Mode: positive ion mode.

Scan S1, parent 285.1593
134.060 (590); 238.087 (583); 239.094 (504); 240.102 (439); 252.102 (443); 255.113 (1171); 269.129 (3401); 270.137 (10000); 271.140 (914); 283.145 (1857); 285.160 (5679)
Unknown. Retention time: 10.9 min.

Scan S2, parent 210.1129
148.076 (1202) C9H10NO+ (C2H6O2 lost); 151.063 (1527) C8H9NO2+•; 166.087 (4055) C9H12NO2+ (C2H4O lost); 167.090 (232); 195.090 (1219) C10H13NO3+•; 210.113 (10000) precursor
Ion C11H16NO3+, likely [M+H]+ of C11H15NO3; structure open. Retention time: 11.0 min.
Possible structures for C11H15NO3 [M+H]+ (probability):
  2-hydroxyethyl 4-(dimethylamino)benzoate, CN(C)c1ccc(C(=O)OCCO)cc1 (in silico) 20%
  other 80%

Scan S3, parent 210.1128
148.076 (1688) C9H10NO+ (C2H6O2 lost); 151.063 (1700) C8H9NO2+•; 165.079 (193); 166.087 (4404) C9H12NO2+ (C2H4O lost); 167.090 (247); 195.090 (1320) C10H13NO3+•; 210.113 (10000) precursor
Ion C11H16NO3+, likely [M+H]+ of C11H15NO3; structure open. Class: Benzene and substituted derivatives. Retention time: 11.0 min.
Possible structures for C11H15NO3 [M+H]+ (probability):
  2-hydroxyethyl 4-(dimethylamino)benzoate, CN(C)c1ccc(C(=O)OCCO)cc1 (in silico) 20%
  other 80%

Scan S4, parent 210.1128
148.076 (1581) C9H10NO+ (C2H6O2 lost); 151.063 (1512) C8H9NO2+•; 166.087 (4353) C9H12NO2+ (C2H4O lost); 167.090 (229); 195.090 (1223) C10H13NO3+•; 210.113 (10000) precursor
Ion C11H16NO3+, likely [M+H]+ of C11H15NO3; structure open. Class: Benzene and substituted derivatives. Retention time: 11.0 min.
Possible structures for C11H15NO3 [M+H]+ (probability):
  2-hydroxyethyl 4-(dimethylamino)benzoate, CN(C)c1ccc(C(=O)OCCO)cc1 (in silico) 20%
  other 80%

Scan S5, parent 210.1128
148.076 (1196) C9H10NO+ (C2H6O2 lost); 151.063 (1523) C8H9NO2+•; 166.087 (4102) C9H12NO2+ (C2H4O lost); 167.091 (209); 195.090 (1309) C10H13NO3+•; 210.113 (10000) precursor
Ion C11H16NO3+, likely [M+H]+ of C11H15NO3; structure open. Retention time: 10.9 min.
Possible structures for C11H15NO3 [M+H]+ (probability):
  2-hydroxyethyl 4-(dimethylamino)benzoate, CN(C)c1ccc(C(=O)OCCO)cc1 (in silico) 20%
  other 80%

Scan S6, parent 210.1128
148.076 (1705) C9H10NO+ (C2H6O2 lost); 151.063 (1577) C8H9NO2+•; 165.079 (231); 166.087 (4023) C9H12NO2+ (C2H4O lost); 167.091 (227); 195.090 (1179) C10H13NO3+•; 210.113 (10000) precursor
Ion C11H16NO3+, likely [M+H]+ of C11H15NO3; structure open. Retention time: 11.0 min.
Possible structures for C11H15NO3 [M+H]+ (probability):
  2-hydroxyethyl 4-(dimethylamino)benzoate, CN(C)c1ccc(C(=O)OCCO)cc1 (in silico) 20%
  other 80%

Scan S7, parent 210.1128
148.076 (1750) C9H10NO+ (C2H6O2 lost); 151.063 (1750) C8H9NO2+•; 165.079 (338); 166.087 (4731) C9H12NO2+ (C2H4O lost); 167.090 (287); 195.090 (1359) C10H13NO3+•; 210.113 (10000) precursor
Ion C11H16NO3+, likely [M+H]+ of C11H15NO3; structure open. Class: Benzene and substituted derivatives. Retention time: 11.0 min.
Possible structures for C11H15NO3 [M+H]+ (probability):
  2-hydroxyethyl 4-(dimethylamino)benzoate, CN(C)c1ccc(C(=O)OCCO)cc1 (in silico) 20%
  other 80%

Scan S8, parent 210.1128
148.076 (1182) C9H10NO+ (C2H6O2 lost); 151.063 (1426) C8H9NO2+•; 166.087 (3955) C9H12NO2+ (C2H4O lost); 167.090 (229); 195.090 (1198) C10H13NO3+•; 210.113 (10000) precursor
Ion C11H16NO3+, likely [M+H]+ of C11H15NO3; structure open. Class: Benzene and substituted derivatives. Retention time: 10.9 min.
Possible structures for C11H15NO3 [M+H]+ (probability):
  2-hydroxyethyl 4-(dimethylamino)benzoate, CN(C)c1ccc(C(=O)OCCO)cc1 (in silico) 20%
  other 80%

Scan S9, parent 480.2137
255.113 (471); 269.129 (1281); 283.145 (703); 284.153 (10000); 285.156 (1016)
Unassigned. Retention time: 11.1 min.

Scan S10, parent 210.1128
148.076 (2428) C9H10NO+ (C2H6O2 lost); 151.063 (1630) C8H9NO2+•; 165.079 (345); 166.087 (4478) C9H12NO2+ (C2H4O lost); 167.090 (296); 195.090 (1455) C10H13NO3+•; 210.113 (10000) precursor
Ion C11H16NO3+, likely [M+H]+ of C11H15NO3; structure open. Retention time: 11.0 min.
Possible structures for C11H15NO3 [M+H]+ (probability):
  2-hydroxyethyl 4-(dimethylamino)benzoate, CN(C)c1ccc(C(=O)OCCO)cc1 (in silico) 20%
  other 80%

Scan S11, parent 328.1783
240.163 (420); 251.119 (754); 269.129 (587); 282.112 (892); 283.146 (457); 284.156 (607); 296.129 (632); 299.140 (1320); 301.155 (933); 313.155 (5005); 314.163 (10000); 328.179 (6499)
Unknown. Retention time: 11.0 min.

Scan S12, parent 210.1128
148.076 (2357) C9H10NO+ (C2H6O2 lost); 151.063 (1716) C8H9NO2+•; 165.079 (279); 166.087 (4614) C9H12NO2+ (C2H4O lost); 167.090 (255); 195.090 (1295) C10H13NO3+•; 210.113 (10000) precursor
Ion C11H16NO3+, likely [M+H]+ of C11H15NO3; structure open. Class: Benzene and substituted derivatives. Retention time: 11.1 min.
Possible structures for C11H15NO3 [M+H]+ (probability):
  2-hydroxyethyl 4-(dimethylamino)benzoate, CN(C)c1ccc(C(=O)OCCO)cc1 (in silico) 20%
  other 80%

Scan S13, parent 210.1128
148.076 (2297) C9H10NO+ (C2H6O2 lost); 151.063 (1604) C8H9NO2+•; 165.079 (270); 166.087 (4463) C9H12NO2+ (C2H4O lost); 167.090 (240); 195.090 (1354) C10H13NO3+•; 210.113 (10000) precursor
Ion C11H16NO3+, likely [M+H]+ of C11H15NO3; structure open. Class: Benzene and substituted derivatives. Retention time: 11.1 min.
Possible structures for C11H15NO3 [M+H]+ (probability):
  2-hydroxyethyl 4-(dimethylamino)benzoate, CN(C)c1ccc(C(=O)OCCO)cc1 (in silico) 20%
  other 80%

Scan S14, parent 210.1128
148.076 (2417) C9H10NO+ (C2H6O2 lost); 151.063 (1573) C8H9NO2+•; 165.079 (370); 166.087 (4468) C9H12NO2+ (C2H4O lost); 167.090 (289); 195.090 (1362) C10H13NO3+•; 210.113 (10000) precursor
Ion C11H16NO3+, likely [M+H]+ of C11H15NO3; structure open. Class: Benzene and substituted derivatives. Retention time: 11.1 min.
Possible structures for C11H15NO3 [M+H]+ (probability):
  2-hydroxyethyl 4-(dimethylamino)benzoate, CN(C)c1ccc(C(=O)OCCO)cc1 (in silico) 20%
  other 80%

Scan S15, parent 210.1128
148.076 (2363) C9H10NO+ (C2H6O2 lost); 151.063 (1732) C8H9NO2+•; 165.079 (373); 166.087 (4788) C9H12NO2+ (C2H4O lost); 167.090 (257); 195.090 (1274) C10H13NO3+•; 210.113 (10000) precursor
Ion C11H16NO3+, likely [M+H]+ of C11H15NO3; structure open. Class: Benzene and substituted derivatives. Retention time: 11.1 min.
Possible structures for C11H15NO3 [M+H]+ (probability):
  2-hydroxyethyl 4-(dimethylamino)benzoate, CN(C)c1ccc(C(=O)OCCO)cc1 (in silico) 20%
  other 80%

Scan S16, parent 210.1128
148.076 (1495) C9H10NO+ (C2H6O2 lost); 151.063 (1431) C8H9NO2+•; 166.087 (4241) C9H12NO2+ (C2H4O lost); 167.090 (209); 195.090 (1387) C10H13NO3+•; 210.113 (10000) precursor
Ion C11H16NO3+, likely [M+H]+ of C11H15NO3; structure open. Class: Benzene and substituted derivatives. Retention time: 11.0 min.
Possible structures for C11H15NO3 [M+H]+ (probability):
  2-hydroxyethyl 4-(dimethylamino)benzoate, CN(C)c1ccc(C(=O)OCCO)cc1 (in silico) 20%
  other 80%

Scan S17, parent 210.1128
148.076 (2140) C9H10NO+ (C2H6O2 lost); 151.063 (1726) C8H9NO2+•; 165.079 (283); 166.087 (4609) C9H12NO2+ (C2H4O lost); 167.090 (255); 195.090 (1418) C10H13NO3+•; 210.113 (10000) precursor
Ion C11H16NO3+, likely [M+H]+ of C11H15NO3; structure open. Retention time: 11.0 min.
Possible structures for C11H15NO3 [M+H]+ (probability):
  2-hydroxyethyl 4-(dimethylamino)benzoate, CN(C)c1ccc(C(=O)OCCO)cc1 (in silico) 20%
  other 80%

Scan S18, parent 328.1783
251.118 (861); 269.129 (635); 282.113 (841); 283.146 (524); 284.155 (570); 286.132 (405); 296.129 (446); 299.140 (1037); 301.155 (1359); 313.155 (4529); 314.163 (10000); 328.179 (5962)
Unassigned. Retention time: 11.0 min.

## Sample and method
Source given for the study: environmental samples
Material: fracking fluid
Method: hydroxyl derivatization
Dataset: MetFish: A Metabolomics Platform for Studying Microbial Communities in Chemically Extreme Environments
